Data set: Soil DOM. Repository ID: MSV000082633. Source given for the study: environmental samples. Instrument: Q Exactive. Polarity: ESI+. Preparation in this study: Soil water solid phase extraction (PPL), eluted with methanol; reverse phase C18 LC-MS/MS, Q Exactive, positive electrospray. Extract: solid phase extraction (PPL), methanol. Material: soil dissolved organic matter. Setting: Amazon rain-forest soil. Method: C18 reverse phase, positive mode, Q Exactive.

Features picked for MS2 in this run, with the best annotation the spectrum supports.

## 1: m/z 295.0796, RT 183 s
221.0437, 1000 C11H9O5+ (loss of C3H6O2) / 123.0435, 241 C7H7O2+ (loss of C7H8O5) / 263.0537, 127 C13H11O6+ (loss of CH4O) / 130.1584, 116 / 151.0386, 67 C8H7O3+ (loss of C6H8O4) / 235.0581, 47 C12H11O5+ (loss of C2H4O2)
Result: Composition C14H15O7+; not identified further.

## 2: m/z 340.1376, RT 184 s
221.0432, 1000 C11H9O5+ (loss of C5H13NO2) / 263.0532, 471 C13H11O6+ (loss of C3H11NO) / 295.0793, 355 C14H15O7+ (loss of C2H7N) / 323.1121, 66 C16H19O7+ (loss of NH3) / 217.0864, 66 / 305.1000, 52 C16H17O6+ (loss of H2O + NH3) / 101.0596, 50 C5H9O2+ / 277.0690, 50 C14H13O6+ (loss of C2H9NO) / 287.0550, 47 / 199.0751, 43 C13H11O2+ (loss of C3H11NO5) / 277.1052, 42 C15H17O5+ (loss of CH5NO2)
Result: Composition C16H22NO7+; not identified further.

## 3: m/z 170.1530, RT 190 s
83.0489, 1000 C5H7O+ (loss of C5H13N) / 170.1532, 146 precursor / 128.9502, 124 / 146.9611, 122 / 110.0961, 102 C7H12N+ (loss of C3H8O) / 96.0440, 49 / 138.0541, 43
Result: C10H20NO+; most likely C10H19NO as [M+H]+. No structure assigned.
Candidates for C10H19NO [M+H]+, with the chance of each: 3-methyl-N-(3-methylbutyl)but-2-enamide, CC(C)=CC(=O)NCCC(C)C 7%; CCC(C)CNC(=O)C=C(C)C (in silico) 3%; something else 90%

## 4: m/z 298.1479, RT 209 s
117.0541, 1000 C5H9O3+ (loss of C6H15NO5) / 103.0749, 198 C5H11O2+ (loss of C6H13NO6) / 103.0385, 167 C4H7O3+ (loss of C7H17NO5) / 87.0438, 160 C4H7O2+ / 223.1168, 82 C9H19O6+ (loss of C2H5NO2) / 161.0799, 55 C7H13O4+ (loss of C4H11NO4) / 235.1152, 45 / 281.1230, 44
Result: Composition C11H24NO8+; not identified further. Class: Carboxylic acids and derivatives.

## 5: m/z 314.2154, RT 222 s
103.0749, 1000 C5H11O2+ / 89.0594, 644 C4H9O2+ / 297.1892, 489 C13H29O7+ (loss of NH3) / 133.0853, 422 C6H13O3+ (loss of C7H19NO4) / 147.1009, 277 C7H15O3+ (loss of C6H17NO4) / 177.1116, 124 / 279.1214, 83
Result: C13H32NO7+; most likely C13H28O7 as [M+NH4]+. No structure assigned.
Candidates for C13H28O7 [M+NH4]+, with the chance of each: hexaethylene glycol monomethyl ether, COCCOCCOCCOCCOCCOCCO 46%; something else 54%

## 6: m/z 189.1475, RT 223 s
171.1372, 1000 C10H19O2+ (loss of H2O) / 85.0645, 433 C5H9O+ (loss of C5H12O2) / 135.1161, 292 C10H15+ (loss of 3 H2O) / 93.0695, 216 C7H9+ (loss of C3H12O3) / 107.0851, 194 C8H11+ (loss of C2H10O3) / 153.1266, 175 C10H17O+ (loss of 2 H2O) / 125.0227, 154 / 115.0387, 108 / 79.0541, 108 C6H7+ (loss of C4H14O3) / 97.0646, 107 C6H9O+ (loss of C4H12O2) / 109.1007, 103 C8H13+ (loss of C2H8O3) / 129.0539, 95 / 81.0697, 85 C6H9+ (loss of C4H12O3) / 157.0488, 44
Result: C10H21O3+; most likely C10H20O3 as [M+H]+. No structure assigned.

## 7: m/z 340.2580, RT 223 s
322.2470, 1000 C18H32N3O2+ (loss of H2O) / 340.2578, 894 precursor / 209.1637, 562 C12H21N2O+ (loss of C6H13NO2) / 114.0907, 257 C6H12NO+ / 96.0802, 244 C6H10N+ / 227.1743, 231 C12H23N2O2+ (loss of C6H11NO) / 113.1067, 119 C6H13N2+ / 226.1903, 66 C12H24N3O+ (loss of C6H10O2)
Result: Composition C18H34N3O3+; not identified further. Class: Lactams.

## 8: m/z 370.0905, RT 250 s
309.0613, 1000 C17H11NO5+• / 324.0850, 873 C18H14NO5+ (loss of CH2O2) / 352.0798, 454 C19H14NO6+ (loss of H2O) / 308.0896, 263 C18H14NO4+ (loss of CH2O3) / 326.1006, 256 C18H16NO5+ (loss of CO2) / 370.0892, 203 precursor / 294.0377, 137 / 292.0587, 96 C17H10NO4+ (loss of C2H6O3) / 293.0677, 86 / 335.1106, 76 / 294.0742, 75 C17H12NO4+ (loss of C2H4O3) / 311.0762, 64 / 353.1208, 51 / 279.0511, 48 / 307.1152, 46
Result: C19H16NO7+; most likely C19H15NO7 as [M+H]+. No structure assigned.

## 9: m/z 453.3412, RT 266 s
453.3417, 1000 precursor / 435.3308, 763 C24H43N4O3+ (loss of H2O) / 209.1642, 453 C12H21N2O+ / 114.0907, 384 C6H12NO+ / 322.2472, 362 C18H32N3O2+ (loss of C6H13NO2) / 96.0803, 99 C6H10N+ / 228.1579, 87 C12H22NO3+ / 226.1904, 83 C12H24N3O+ / 113.1068, 50 C6H13N2+ / 227.1752, 37 C12H23N2O2+ / 199.1110, 31 C14H15O+ / 245.0790, 31 C14H13O4+
Result: Composition C24H45N4O4+; not identified further. Class: Lactams.

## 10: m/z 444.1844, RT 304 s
117.0541, 1000 C5H9O3+ / 409.1497, 278 / 391.1334, 191 / 349.1265, 187 C18H21O7+ (loss of C2H9NO3) / 377.1223, 169 C19H21O8+ (loss of CH9NO2) / 363.1420, 162 C19H23O7+ (loss of CH7NO3) / 381.1524, 151 C19H25O8+ (loss of CH5NO2) / 271.0953, 129 / 331.1162, 126 C18H19O6+ (loss of C2H11NO4) / 395.1315, 125 C19H23O9+ (loss of CH7NO) / 289.1057, 117 / 257.1153, 107 / 345.1329, 107 / 303.1210, 107 C17H19O5+ (loss of C3H11NO5) / 307.1156, 106 C16H19O6+ (loss of C4H11NO4) / 189.0902, 102 C12H13O2+ / 321.1311, 102 C17H21O6+ (loss of C3H9NO4) / 243.0998, 100 C15H15O3+ / 167.0692, 98 C9H11O3+ / 245.1157, 98 C15H17O3+ (loss of C5H13NO7) / 175.0747, 96 C11H11O2+ / 161.0804, 95 C7H13O4+ / 271.1303, 92 / 201.0898, 92 C13H13O2+ / 317.1357, 83 / 377.0843, 74 / 187.0745, 60 C12H11O2+ / 187.1105, 58 C13H15O+
Result: C20H30NO10+; most likely C20H26O10 as [M+NH4]+. No structure assigned.

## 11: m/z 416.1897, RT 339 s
117.0541, 1000 C5H9O3+ / 381.1527, 725 C19H25O8+ (loss of H2O + NH3) / 89.0593, 544 C4H9O2+ / 321.1316, 468 C17H21O6+ (loss of C2H9NO3) / 349.1250, 354 / 303.1208, 349 C17H19O5+ (loss of C2H11NO4) / 363.1411, 334 / 331.1151, 295 / 335.1464, 292 / 133.0853, 288 C6H13O3+ / 285.1099, 284 C17H17O4+ (loss of C2H13NO5) / 367.1376, 284 C18H23O8+ (loss of CH7NO) / 353.1588, 267 C18H25O7+ (loss of CH5NO2) / 275.1265, 261 C16H19O4+ (loss of C3H11NO5) / 191.0695, 249 C11H11O3+ / 215.1058, 239 C14H15O2+ / 247.1321, 235 C15H19O3+ (loss of C4H11NO6) / 243.1002, 219 / 289.1046, 214 / 173.0952, 212 C12H13O+ / 339.1418, 206 C17H23O7+ (loss of C2H7NO2) / 279.1212, 205 C15H19O5+ (loss of C4H11NO4) / 87.0438, 184 C4H7O2+ / 345.1696, 160 / 321.0955, 153 C16H17O7+ (loss of C3H13NO2) / 219.1008, 125 C13H15O3+ (loss of C6H15NO6) / 293.1360, 124 / 233.1162, 124 C14H17O3+ (loss of C5H13NO6)
Result: C19H30NO9+; most likely C19H26O9 as [M+NH4]+. No structure assigned.

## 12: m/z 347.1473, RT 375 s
329.1369, 1000 C19H21O5+ (loss of H2O) / 347.1475, 529 precursor / 245.0794, 321 C14H13O4+ (loss of C5H10O2) / 301.1418, 192 C18H21O4+ (loss of CH2O2) / 233.0805, 156 C13H13O4+ (loss of C6H10O2) / 231.0643, 111 C13H11O4+ (loss of C6H12O2) / 311.1268, 106 C19H19O4+ (loss of 2 H2O) / 261.0746, 103 C14H13O5+ (loss of C5H10O) / 329.1722, 62 / 289.1053, 61 C16H17O5+ (loss of C3H6O) / 287.1261, 61 C17H19O4+ (loss of C2H4O2) / 259.0951, 55 C15H15O4+ (loss of C4H8O2) / 241.1218, 52 C16H17O2+ (loss of C3H6O4) / 227.1053, 49 C15H15O2+ (loss of C4H8O4) / 255.1005, 46 C16H15O3+ (loss of C3H8O3) / 283.1306, 45 / 329.1047, 41
Result: C19H23O6+; most likely C19H22O6 as [M+H]+. No structure assigned.

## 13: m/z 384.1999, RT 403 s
293.1367, 1000 C16H21O5+ (loss of C3H9NO2) / 349.1634, 468 C19H25O6+ (loss of H2O + NH3) / 367.1741, 423 C19H27O7+ (loss of NH3) / 335.1475, 262 C18H23O6+ (loss of CH7NO) / 289.1416, 211 C17H21O4+ (loss of C2H9NO3) / 261.1113, 184 / 229.1204, 151 / 257.1163, 145 C16H17O3+ (loss of C3H13NO4) / 247.1328, 144 C15H19O3+ (loss of C4H11NO4) / 307.1517, 137 C17H23O5+ (loss of C2H7NO2) / 303.1567, 134 / 229.0852, 130 / 317.1387, 123 / 321.1331, 121 / 335.1096, 121 / 331.1525, 119 C19H23O5+ (loss of 2 H2O + NH3) / 321.1682, 119 C18H25O5+ (loss of CH5NO2) / 349.1248, 102 / 349.2000, 95 / 367.1368, 85 / 289.1090, 85 / 303.1217, 78 C17H19O5+ (loss of C2H11NO2) / 233.1162, 77 C14H17O3+ (loss of C5H13NO4) / 261.1473, 74 C16H21O3+ (loss of C3H9NO4) / 219.1015, 73 C13H15O3+ (loss of C6H15NO4) / 271.1313, 70 C17H19O3+ (loss of C2H11NO4) / 215.1065, 66 / 243.1004, 61
Result: Composition C19H30NO7+; not identified further.

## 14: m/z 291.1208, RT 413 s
215.1057, 1000 C14H15O2+ (loss of C2H4O3) / 291.1204, 895 precursor / 121.0277, 633 C7H5O2+ (loss of C9H14O3) / 231.1007, 534 C14H15O3+ (loss of C2H4O2) / 259.0955, 524 C15H15O4+ (loss of CH4O) / 213.0900, 391 C14H13O2+ (loss of C2H6O3) / 187.1109, 383 C13H15O+ (loss of C3H4O4) / 241.0845, 351 C15H13O3+ (loss of CH6O2) / 217.0850, 348 C13H13O3+ (loss of C3H6O2) / 231.0638, 312 C13H11O4+ (loss of C3H8O) / 171.1163, 301 C13H15+ (loss of C3H4O5) / 185.0954, 291 C13H13O+ (loss of C3H6O4) / 245.1154, 275 C15H17O3+ (loss of CH2O2) / 203.1054, 228 C13H15O2+ (loss of C3H4O3) / 135.0797, 225 C9H11O+ (loss of C7H8O4) / 197.0957, 190 C14H13O+ (loss of C2H6O4) / 231.1364, 179 / 156.0926, 120 C12H12+• / 273.1118, 107 C16H17O4+ (loss of H2O) / 217.1210, 103 C14H17O2+ (loss of C2H2O3) / 173.0953, 93 C12H13O+ (loss of C4H6O4) / 199.0751, 90 C13H11O2+ (loss of C3H8O3) / 273.1470, 88 / 259.0591, 86 / 157.1009, 86 C12H13+ (loss of C4H6O5) / 249.1119, 85 C14H17O4+ (loss of C2H2O) / 171.0798, 74 C12H11O+ (loss of C4H8O4) / 201.1244, 73
Result: Composition C16H19O5+; not identified further.

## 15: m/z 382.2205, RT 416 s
365.1948, 1000 C20H29O6+ (loss of NH3) / 333.1676, 308 C19H25O5+ (loss of CH7NO) / 291.1575, 301 C17H23O4+ (loss of C3H9NO2) / 273.1470, 269 C17H21O3+ (loss of C3H11NO3) / 347.1844, 246 C20H27O5+ (loss of H2O + NH3) / 175.1303, 210 / 174.1269, 194 C12H16N+ / 287.1625, 186 C18H23O3+ (loss of C2H9NO3) / 269.1521, 185 C18H21O2+ (loss of C2H11NO4) / 315.1570, 184 C19H23O4+ (loss of CH9NO2) / 255.1366, 133 C17H19O2+ (loss of C3H13NO4) / 297.1470, 131 C19H21O3+ (loss of CH11NO3) / 305.1727, 121 C18H25O4+ (loss of C2H7NO2) / 227.1415, 104 / 245.1532, 102 C16H21O2+ (loss of C4H11NO4) / 199.1103, 101 C14H15O+ (loss of C6H17NO5) / 287.1263, 99 C17H19O4+ (loss of C3H13NO2) / 347.1466, 98 / 241.1217, 92 / 195.1164, 90 C15H15+ (loss of C5H17NO6) / 329.1727, 86 C20H25O4+ (loss of 2 H2O + NH3) / 213.1261, 75 / 245.1167, 73 / 231.1364, 70 C15H19O2+ (loss of C5H13NO4) / 365.1606, 67 / 217.1213, 65 C14H17O2+ (loss of C6H15NO4) / 223.1107, 63 / 333.1306, 61
Result: C20H32NO6+; most likely C20H28O6 as [M+NH4]+. No structure assigned.

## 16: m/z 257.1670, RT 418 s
257.1670, 1000 precursor / 175.0892, 229 C7H15N2OS+ (loss of C6H10) / 93.0113, 173 / 83.0852, 30 C6H11+ (loss of C7H14N2OS) / 239.0691, 21
Result: C13H25N2OS+; most likely C13H24N2OS as [M+H]+. No structure assigned.

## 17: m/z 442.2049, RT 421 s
117.0905, 1000 C6H13O2+ / 175.1321, 461 C9H19O3+ / 233.1738, 163 C12H25O4+ / 425.3090, 122 / 115.0749, 116 C6H11O2+ / 407.1644, 74 / 329.1368, 64 C19H21O5+ (loss of C2H11NO4) / 393.1528, 59 C20H25O8+ (loss of CH7NO) / 347.1478, 53 C19H23O6+ (loss of C2H9NO3) / 101.0956, 49 C6H13O+ / 99.0800, 48 C6H11O+ / 315.1211, 46 C18H19O5+ (loss of C3H13NO4) / 251.1848, 45 C12H27O5+ (loss of C9H5NO4) / 287.1263, 44 / 407.2085, 44 / 389.1575, 43 C21H25O7+ (loss of 2 H2O + NH3) / 319.1528, 42 C18H23O5+ (loss of C3H9NO4) / 375.1412, 41 C20H23O7+ (loss of CH9NO2) / 425.1786, 40 C21H29O9+ (loss of NH3)
Result: C21H32NO9+; most likely C21H28O9 as [M+NH4]+. No structure assigned.

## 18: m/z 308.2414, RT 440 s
157.1218, 1000 C9H17O2+ (loss of C6H17NO3) / 291.2155, 465 C15H31O5+ (loss of NH3) / 99.0802, 389 C6H11O+ / 115.0749, 326 C6H11O2+ (loss of C9H23NO3) / 229.1429, 232 / 117.0907, 154 C6H13O2+ (loss of C9H21NO3) / 259.1533, 128 / 81.0698, 111 C6H9+ / 97.0647, 89 C6H9O+ / 101.0956, 49 C6H13O+ / 175.1323, 43 C9H19O3+ (loss of C6H15NO2)
Result: C15H34NO5+; most likely C15H30O5 as [M+NH4]+. No structure assigned.

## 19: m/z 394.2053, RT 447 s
155.0696, 1000 C8H11O3+ / 87.0438, 965 C4H7O2+ / 101.0593, 605 C5H9O2+ / 119.0697, 562 C5H11O3+ / 205.1060, 442 C9H17O5+ (loss of C8H15NO4) / 173.0804, 411 C8H13O4+ / 259.1159, 264 C12H19O6+ (loss of C5H13NO3) / 291.1422, 238 C13H23O7+ (loss of C4H9NO2) / 187.0960, 165 C9H15O4+ / 191.0905, 151 C8H15O5+ / 377.1570, 129 / 359.1469, 109 / 299.1257, 87 / 359.1850, 82 / 377.1962, 81 / 331.1521, 76 / 345.1315, 48 / 341.1734, 47 / 299.1601, 46 / 331.1882, 43
Result: C17H32NO9+; most likely C17H28O9 as [M+NH4]+. No structure assigned. Class: Carboxylic acids and derivatives.

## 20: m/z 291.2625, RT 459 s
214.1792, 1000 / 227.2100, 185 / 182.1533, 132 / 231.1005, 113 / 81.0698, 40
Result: No annotation.

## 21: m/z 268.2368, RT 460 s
268.2368, 1000 precursor / 98.0959, 178 C6H12N+ (loss of C9H18N2O) / 114.0908, 120 C6H12NO+ (loss of C9H18N2) / 128.1428, 66 C8H18N+ (loss of C7H12N2O) / 101.1069, 64 C5H13N2+ (loss of C10H17NO) / 155.1535, 61 C9H19N2+ (loss of C6H11NO) / 129.1014, 61 C6H13N2O+ (loss of C9H17N) / 130.1584, 55 C8H20N+ (loss of C7H10N2O) / 87.0788, 43 / 142.1333, 42 C7H16N3+ (loss of C8H14O) / 86.0710, 42 C3H8N3+ (loss of C12H22O) / 87.0550, 34 C3H7N2O+ (loss of C12H23N) / 86.0961, 30 C5H12N+ (loss of C10H18N2O) / 143.1535, 26 C8H19N2+ (loss of C7H11NO) / 170.1645, 24 C9H20N3+ (loss of C6H10O) / 114.1020, 17 C5H12N3+ (loss of C10H18O) / 99.0799, 16 C6H11O+ (loss of C9H19N3) / 251.2103, 10 C15H27N2O+ (loss of NH3) / 96.0804, 9 C6H10N+ (loss of C9H20N2O) / 161.1150, 9 / 81.0698, 8 C6H9+ (loss of C9H21N3O) / 250.2260, 7 C15H28N3+ (loss of H2O) / 144.1129, 7 C6H14N3O+ (loss of C9H16)
Result: Formula only (level 4): ion C15H30N3O+; adduct uncertain.

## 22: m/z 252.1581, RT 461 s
168.0646, 1000 C8H10NO3+ (loss of C6H12) / 252.1574, 453 precursor / 211.0951, 202 / 125.1067, 184
Result: C14H22NO3+; most likely C14H21NO3 as [M+H]+. No structure assigned. Class: Organooxygen compounds.
